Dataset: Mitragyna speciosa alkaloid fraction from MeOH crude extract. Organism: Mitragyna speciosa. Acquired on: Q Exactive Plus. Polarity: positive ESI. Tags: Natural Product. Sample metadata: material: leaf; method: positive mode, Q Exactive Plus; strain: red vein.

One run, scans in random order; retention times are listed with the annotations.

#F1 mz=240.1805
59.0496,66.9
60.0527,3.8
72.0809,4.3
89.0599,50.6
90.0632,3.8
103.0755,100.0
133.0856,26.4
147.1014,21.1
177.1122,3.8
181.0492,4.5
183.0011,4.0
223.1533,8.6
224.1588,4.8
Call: C10H22O5, seen as [M+NH4]+; assigned to Tetraglyme, COCCOCCOCCOCCOC. Class: Organooxygen compounds. (p = 0.96). It comes off at 408 s.
Candidates for C10H22O5 [M+NH4]+, with the chance of each: Tetraglyme, COCCOCCOCCOCCOC: 0.96 | other: 0.04
Assigned peaks: 59.0496 = C3H7O+ | 89.0599 = C4H9O2+ (piece *COCCOC) | 103.0755 = C5H11O2+ (piece *CCOCCOC) | 147.1014 = C7H15O3+ (piece *CCOCCOCCOC) | 223.1533 = C10H23O5+

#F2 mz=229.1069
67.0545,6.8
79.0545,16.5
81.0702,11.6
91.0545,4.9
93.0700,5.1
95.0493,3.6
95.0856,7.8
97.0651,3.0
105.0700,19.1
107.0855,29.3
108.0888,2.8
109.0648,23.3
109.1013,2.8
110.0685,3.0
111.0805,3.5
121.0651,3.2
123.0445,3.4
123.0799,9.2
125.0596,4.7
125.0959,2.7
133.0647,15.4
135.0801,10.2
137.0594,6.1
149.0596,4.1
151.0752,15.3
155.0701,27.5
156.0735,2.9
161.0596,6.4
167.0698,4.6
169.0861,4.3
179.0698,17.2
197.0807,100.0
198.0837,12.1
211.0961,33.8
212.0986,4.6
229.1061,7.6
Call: Likely formula C11H16O5 ([M+H]+, ion C11H17O5+). (p = 0.97). It comes off at 352 s.
Assigned peaks: 67.0545 = C5H7+ | 79.0545 = C6H7+ | 81.0702 = C6H9+ | 91.0545 = C7H7+ | 93.0700 = C7H9+ | 95.0856 = C7H11+ | 105.0700 = C8H9+ | 107.0855 = C8H11+ | 109.0648 = C7H9O+ | 123.0799 = C8H11O+ | 125.0596 = C7H9O2+ | 133.0647 = C9H9O+ | 135.0801 = C9H11O+ | 137.0594 = C8H9O2+ | 149.0596 = C9H9O2+ | 151.0752 = C9H11O2+ | 155.0701 = C8H11O3+ | 161.0596 = C10H9O2+ | 167.0698 = C9H11O3+ | 169.0861 = C9H13O3+ | 179.0698 = C10H11O3+ | 197.0807 = C10H13O4+ | 211.0961 = C11H15O4+ | 229.1061 = precursor

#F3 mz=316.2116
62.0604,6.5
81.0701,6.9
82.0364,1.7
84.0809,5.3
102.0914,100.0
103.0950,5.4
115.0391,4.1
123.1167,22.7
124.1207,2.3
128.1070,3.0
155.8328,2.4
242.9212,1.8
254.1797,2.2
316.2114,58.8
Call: Likely formula C16H29NO5 ([M+H]+, ion C16H30NO5+). (p = 0.91). It comes off at 353 s.
Candidates for C16H29NO5 [M+H]+, with the chance of each: COC(=O)CCC(=O)OCCN1C(C)(C)CC(O)CC1(C)C: 0.11 | CC1(C)CC(OC(=O)CCCC(=O)O)CC(C)(C)N1CCO (in silico): 0.03 | COC(=O)CCC(=O)OC1CC(C)(C)N(CCO)C(C)(C)C1 (in silico): 0.03 | other: 0.83
Assigned peaks: 62.0604 = C2H8NO+ | 81.0701 = C6H9+ | 84.0809 = C5H10N+ | 102.0914 = C5H12NO+ | 115.0391 = C5H7O3+ | 123.1167 = C9H15+ | 316.2114 = precursor

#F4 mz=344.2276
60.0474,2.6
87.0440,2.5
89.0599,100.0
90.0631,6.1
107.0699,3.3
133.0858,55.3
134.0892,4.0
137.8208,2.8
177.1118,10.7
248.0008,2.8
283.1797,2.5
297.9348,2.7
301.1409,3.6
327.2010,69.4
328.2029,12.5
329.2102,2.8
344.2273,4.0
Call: C14H30O8, seen as [M+NH4]+; assigned to heptaethylene glycol, OCCOCCOCCOCCOCCOCCOCCO. (p = 0.95). It comes off at 364 s.
Candidates for C14H30O8 [M+NH4]+, with the chance of each: heptaethylene glycol, OCCOCCOCCOCCOCCOCCOCCO: 0.95 | other: 0.05
Assigned peaks: 89.0599 = C4H9O2+ (piece *CCOCCO) | 133.0858 = C6H13O3+ (piece *CCOCCOCCO) | 177.1118 = C8H17O4+ (piece *CCOCCOCCOCCO) | 327.2010 = C14H31O8+ | 344.2273 = precursor

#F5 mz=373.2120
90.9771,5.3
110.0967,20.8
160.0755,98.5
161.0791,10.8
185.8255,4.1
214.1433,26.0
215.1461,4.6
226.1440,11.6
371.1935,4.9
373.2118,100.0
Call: Likely formula C21H28N2O4 ([M+H]+, ion C21H29N2O4+). (p = 0.99). It comes off at 366 s.
Assigned peaks: 110.0967 = C7H12N+ | 160.0755 = C10H10NO+ | 214.1433 = C11H20NO3+ | 226.1440 = C12H20NO3+ | 373.2118 = precursor

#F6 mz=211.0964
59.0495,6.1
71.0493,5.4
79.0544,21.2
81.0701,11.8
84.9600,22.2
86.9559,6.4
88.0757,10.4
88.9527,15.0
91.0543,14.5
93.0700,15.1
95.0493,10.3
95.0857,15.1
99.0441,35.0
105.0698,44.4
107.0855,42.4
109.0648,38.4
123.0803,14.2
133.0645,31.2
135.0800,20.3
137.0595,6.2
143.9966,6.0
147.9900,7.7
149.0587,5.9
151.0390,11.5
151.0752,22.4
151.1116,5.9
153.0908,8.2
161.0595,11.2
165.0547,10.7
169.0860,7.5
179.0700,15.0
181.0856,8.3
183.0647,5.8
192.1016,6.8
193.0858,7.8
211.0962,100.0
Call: Ion formula C11H15O4+; adduct and structure open. (p = 1.00). It comes off at 349 s.
Assigned peaks: 59.0495 = C3H7O+ | 71.0493 = C4H7O+ | 79.0544 = C6H7+ | 81.0701 = C6H9+ | 91.0543 = C7H7+ | 93.0700 = C7H9+ | 95.0493 = C6H7O+ | 95.0857 = C7H11+ | 99.0441 = C5H7O2+ | 105.0698 = C8H9+ | 107.0855 = C8H11+ | 109.0648 = C7H9O+ | 123.0803 = C8H11O+ | 133.0645 = C9H9O+ | 135.0800 = C9H11O+ | 137.0595 = C8H9O2+ | 151.0390 = C8H7O3+ | 151.0752 = C9H11O2+ | 153.0908 = C9H13O2+ | 161.0595 = C10H9O2+ | 165.0547 = C9H9O3+ | 169.0860 = C9H13O3+ | 179.0700 = C10H11O3+ | 181.0856 = C10H13O3+ | 183.0647 = C9H11O4+ | 193.0858 = C11H13O3+ | 211.0962 = precursor

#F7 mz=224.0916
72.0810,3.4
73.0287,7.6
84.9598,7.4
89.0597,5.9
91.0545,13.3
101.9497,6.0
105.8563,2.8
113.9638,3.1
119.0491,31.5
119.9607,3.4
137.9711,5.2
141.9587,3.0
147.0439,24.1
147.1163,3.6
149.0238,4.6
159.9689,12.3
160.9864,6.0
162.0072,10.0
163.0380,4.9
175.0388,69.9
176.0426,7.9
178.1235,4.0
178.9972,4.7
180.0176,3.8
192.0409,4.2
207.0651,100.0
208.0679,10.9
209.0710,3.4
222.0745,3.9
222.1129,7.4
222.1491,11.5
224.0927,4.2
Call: Ion formula C11H14NO4+; adduct and structure open. Class: Cinnamic acids and derivatives. (p = 1.00). It comes off at 334 s.
Assigned peaks: 73.0287 = C3H5O2+ | 89.0597 = C4H9O2+ | 91.0545 = C7H7+ | 119.0491 = C8H7O+ | 147.0439 = C9H7O2+ | 149.0238 = C8H5O3+ | 175.0388 = C10H7O3+ | 207.0651 = C11H11O4+ | 224.0927 = precursor

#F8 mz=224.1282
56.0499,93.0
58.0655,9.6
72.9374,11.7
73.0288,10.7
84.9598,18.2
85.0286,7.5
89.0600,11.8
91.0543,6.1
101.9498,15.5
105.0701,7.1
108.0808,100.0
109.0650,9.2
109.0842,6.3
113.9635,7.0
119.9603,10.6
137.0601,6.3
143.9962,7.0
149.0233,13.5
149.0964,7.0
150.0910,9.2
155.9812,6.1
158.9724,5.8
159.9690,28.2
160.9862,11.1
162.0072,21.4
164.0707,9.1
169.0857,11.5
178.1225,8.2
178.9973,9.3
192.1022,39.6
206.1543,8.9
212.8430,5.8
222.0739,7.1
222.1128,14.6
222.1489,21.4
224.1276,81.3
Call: Ion formula C12H18NO3+; adduct and structure open. (p = 0.97). It comes off at 403 s.
Assigned peaks: 56.0499 = C3H6N+ | 58.0655 = C3H8N+ | 73.0288 = C3H5O2+ | 85.0286 = C4H5O2+ | 91.0543 = C7H7+ | 105.0701 = C8H9+ | 108.0808 = C7H10N+ | 109.0650 = C7H9O+ | 137.0601 = C8H9O2+ | 149.0964 = C10H13O+ | 150.0910 = C9H12NO+ | 164.0707 = C9H10NO2+ | 169.0857 = C9H13O3+ | 178.1225 = C11H16NO+ | 192.1022 = C11H14NO2+ | 224.1276 = precursor
